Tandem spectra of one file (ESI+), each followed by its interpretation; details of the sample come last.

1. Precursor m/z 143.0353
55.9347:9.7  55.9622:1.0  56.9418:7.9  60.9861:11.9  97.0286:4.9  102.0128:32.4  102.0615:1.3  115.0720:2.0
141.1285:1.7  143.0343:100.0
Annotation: Not annotated. Retention 6.0 min.

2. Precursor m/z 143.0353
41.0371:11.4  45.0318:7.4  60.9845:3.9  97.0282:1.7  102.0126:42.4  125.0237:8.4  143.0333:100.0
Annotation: Not annotated. Retention 6.1 min.

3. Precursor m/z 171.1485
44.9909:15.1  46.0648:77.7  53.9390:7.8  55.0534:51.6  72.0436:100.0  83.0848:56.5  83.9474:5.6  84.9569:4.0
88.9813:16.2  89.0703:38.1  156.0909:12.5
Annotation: [M+H]+ of C9H18N2O: 3-Cyclohexyl-1,1-dimethylurea, CN(C)C(=O)NC1CCCCC1, or an isomer much like it. Retention 6.0 min.
Ranked candidates for C9H18N2O [M+H]+: 3-Cyclohexyl-1,1-dimethylurea, CN(C)C(=O)NC1CCCCC1 (45%); none of these (55%)
Annotated peaks: 89.0703: C3H9N2O+ (C6H10 lost); 83.0848: C6H11+ (C3H8N2O lost); 72.0436: C3H6NO+ (C6H13N lost); 55.0534: C4H7+; 46.0648: C2H8N+

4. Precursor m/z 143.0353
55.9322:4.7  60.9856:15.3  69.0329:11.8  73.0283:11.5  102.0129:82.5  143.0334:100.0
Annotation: No annotation. Retention 6.3 min.

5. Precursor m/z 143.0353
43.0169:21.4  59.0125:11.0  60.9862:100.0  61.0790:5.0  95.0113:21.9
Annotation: No confident match or formula. Retention 6.5 min.

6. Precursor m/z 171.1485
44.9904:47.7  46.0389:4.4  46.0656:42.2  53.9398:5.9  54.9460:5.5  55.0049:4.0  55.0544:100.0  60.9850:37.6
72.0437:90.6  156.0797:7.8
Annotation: Ion C9H19N2O+, likely [M+H]+ of C9H18N2O; structure open. Retention 5.8 min.
Ranked candidates for C9H18N2O [M+H]+: 3-Cyclohexyl-1,1-dimethylurea, CN(C)C(=O)NC1CCCCC1 (17%); none of these (83%)
Annotated peaks: 72.0437: C3H6NO+ (C6H13N lost); 55.0544: C4H7+; 46.0656: C2H8N+

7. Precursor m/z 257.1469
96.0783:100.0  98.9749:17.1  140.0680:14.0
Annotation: Composition C10H22N2NaO4+; not identified further. Retention 6.3 min.
Annotated peaks: 140.0680: C5H11NNaO2+; 96.0783: C4H11NNa+

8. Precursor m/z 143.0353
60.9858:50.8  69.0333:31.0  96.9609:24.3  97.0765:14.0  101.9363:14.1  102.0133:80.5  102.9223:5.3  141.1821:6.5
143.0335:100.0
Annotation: Unassigned. Retention 6.5 min.

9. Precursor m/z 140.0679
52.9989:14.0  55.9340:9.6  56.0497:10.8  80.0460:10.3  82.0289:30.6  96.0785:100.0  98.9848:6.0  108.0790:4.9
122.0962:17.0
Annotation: Ion C5H11NNaO2+, likely [M+Na]+ of C5H11NO2; structure open. Retention 5.9 min.
Annotated peaks: 96.0785: C4H11NNa+ (CO2 lost); 80.0460: C3H7NNa+ (C2H4O2 lost); 56.0497: C3H6N+ (C2H5NaO2 lost); 52.9989: CH2NaO+ (C4H9NO lost)

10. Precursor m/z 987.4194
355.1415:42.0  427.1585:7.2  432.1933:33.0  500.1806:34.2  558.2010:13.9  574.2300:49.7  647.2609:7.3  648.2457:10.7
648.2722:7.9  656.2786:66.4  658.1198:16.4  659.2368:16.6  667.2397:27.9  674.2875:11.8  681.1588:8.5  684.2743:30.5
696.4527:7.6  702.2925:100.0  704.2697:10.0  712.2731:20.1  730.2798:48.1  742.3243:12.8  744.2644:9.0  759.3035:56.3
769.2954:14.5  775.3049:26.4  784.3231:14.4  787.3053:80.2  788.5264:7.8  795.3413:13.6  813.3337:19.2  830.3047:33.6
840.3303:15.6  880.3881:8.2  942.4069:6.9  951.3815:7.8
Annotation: Not annotated. Retention 5.7 min.

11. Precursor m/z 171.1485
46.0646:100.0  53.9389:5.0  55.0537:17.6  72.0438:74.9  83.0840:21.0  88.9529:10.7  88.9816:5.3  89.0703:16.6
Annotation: [M+H]+ of C9H18N2O: 3-Cyclohexyl-1,1-dimethylurea, CN(C)C(=O)NC1CCCCC1, or an isomer much like it. Retention 5.8 min.
Ranked candidates for C9H18N2O [M+H]+: 3-Cyclohexyl-1,1-dimethylurea, CN(C)C(=O)NC1CCCCC1 (46%); none of these (54%)
Annotated peaks: 89.0703: C3H9N2O+ (C6H10 lost); 72.0438: C3H6NO+ (C6H13N lost); 55.0537: C4H7+; 46.0646: C2H8N+

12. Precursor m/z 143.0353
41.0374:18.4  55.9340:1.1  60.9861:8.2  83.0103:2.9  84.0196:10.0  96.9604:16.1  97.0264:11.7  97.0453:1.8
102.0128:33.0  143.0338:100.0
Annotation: Not annotated. Retention 6.4 min.

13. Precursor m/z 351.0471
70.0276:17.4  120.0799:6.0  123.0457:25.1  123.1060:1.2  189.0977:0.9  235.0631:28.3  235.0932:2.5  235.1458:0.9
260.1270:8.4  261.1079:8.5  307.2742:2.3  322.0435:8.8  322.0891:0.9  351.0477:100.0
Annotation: Unknown. Retention 6.4 min.

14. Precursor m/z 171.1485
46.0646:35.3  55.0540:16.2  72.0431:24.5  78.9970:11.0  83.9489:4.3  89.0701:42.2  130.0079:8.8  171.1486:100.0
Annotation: [M+H]+ of C9H18N2O: 3-Cyclohexyl-1,1-dimethylurea, CN(C)C(=O)NC1CCCCC1, or an isomer much like it. Retention 5.9 min.
Ranked candidates for C9H18N2O [M+H]+: 3-Cyclohexyl-1,1-dimethylurea, CN(C)C(=O)NC1CCCCC1 (45%); none of these (55%)
Annotated peaks: 171.1486: C9H19N2O+ (precursor); 89.0701: C3H9N2O+ (C6H10 lost); 55.0540: C4H7+; 46.0646: C2H8N+

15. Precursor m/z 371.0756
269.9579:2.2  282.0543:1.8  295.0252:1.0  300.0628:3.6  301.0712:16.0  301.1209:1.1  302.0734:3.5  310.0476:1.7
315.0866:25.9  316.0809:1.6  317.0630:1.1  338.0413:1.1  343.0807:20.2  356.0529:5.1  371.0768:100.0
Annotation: Ion C19H15O8+, likely [M+H]+ of C19H14O8; structure open. Retention 5.8 min.
Ranked candidates for C19H14O8 [M+H]+: COc1ccc(O)c2c(=O)c3c(OC)cc4c(c3oc12)C1(O)C=COC1O4 (in silico) (13%); COc1cc(O)c2c(=O)c3c(OC)cc4c(c3oc2c1)C1(O)C=COC1O4 (in silico) (4%); Stemonone, COc1cc(O)c2c(=O)c3c(oc2c1)c(=O)oc1cc(OC)c(OC)cc13 (3%); none of these (80%)
Annotated peaks: 371.0768: C19H15O8+ (precursor); 356.0529: C18H12O8+•; 343.0807: C18H15O7+ (CO lost); 315.0866: C17H15O6+ (C2O2 lost); 300.0628: C16H12O6+•

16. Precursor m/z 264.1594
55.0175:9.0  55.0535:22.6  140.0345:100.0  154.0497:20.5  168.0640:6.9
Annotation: Ion C15H22NO3+, likely [M+H]+ of C15H21NO3; structure open. Retention 6.6 min.
Ranked candidates for C15H21NO3 [M+H]+: Pyridoxatin, C=CC1CC(C)CC(C)C1c1c(O)ccn(O)c1=O (38%); CC1CCC2C(C1)c1c(ccn(O)c1=O)OC2(C)C (11%); C=C(C)C1CCC(C)CC1c1c(O)ccn(O)c1=O (7%); CC1CC(C)C2c3c(ccn(O)c3=O)OC(C)C2C1 (in silico) (5%); none of these (39%)
Annotated peaks: 154.0497: C7H8NO3+; 140.0345: C6H6NO3+; 55.0535: C4H7+; 55.0175: C3H3O+

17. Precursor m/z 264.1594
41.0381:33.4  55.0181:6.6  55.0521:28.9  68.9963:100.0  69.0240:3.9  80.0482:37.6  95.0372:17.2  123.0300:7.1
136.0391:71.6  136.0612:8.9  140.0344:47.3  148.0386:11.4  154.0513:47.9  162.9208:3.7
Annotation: Composition C15H22NO3+; not identified further. Retention 6.5 min.
Ranked candidates for C15H21NO3 [M+H]+: Pyridoxatin, C=CC1CC(C)CC(C)C1c1c(O)ccn(O)c1=O (16%); none of these (84%)
Annotated peaks: 148.0386: C8H6NO2+; 140.0344: C6H6NO3+; 136.0391: C7H6NO2+; 95.0372: C5H5NO+•; 68.9963: C3HO2+; 55.0181: C3H3O+; 41.0381: C3H5+

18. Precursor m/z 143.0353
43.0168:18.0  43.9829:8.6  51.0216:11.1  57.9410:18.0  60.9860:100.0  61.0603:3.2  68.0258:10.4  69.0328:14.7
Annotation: No confident match or formula. Retention 6.1 min.

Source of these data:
Organism: Aspergillus section Flavi
Acquired on: Agilent Quadrupole Time-of-Flight LC/MS
Study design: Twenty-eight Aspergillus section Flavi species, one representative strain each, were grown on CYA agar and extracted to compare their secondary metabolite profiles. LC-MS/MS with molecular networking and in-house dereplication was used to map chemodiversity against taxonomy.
Material: agar culture plugs
Time: 7 days
Medium: Czapek yeast agar (CYA)
Extract: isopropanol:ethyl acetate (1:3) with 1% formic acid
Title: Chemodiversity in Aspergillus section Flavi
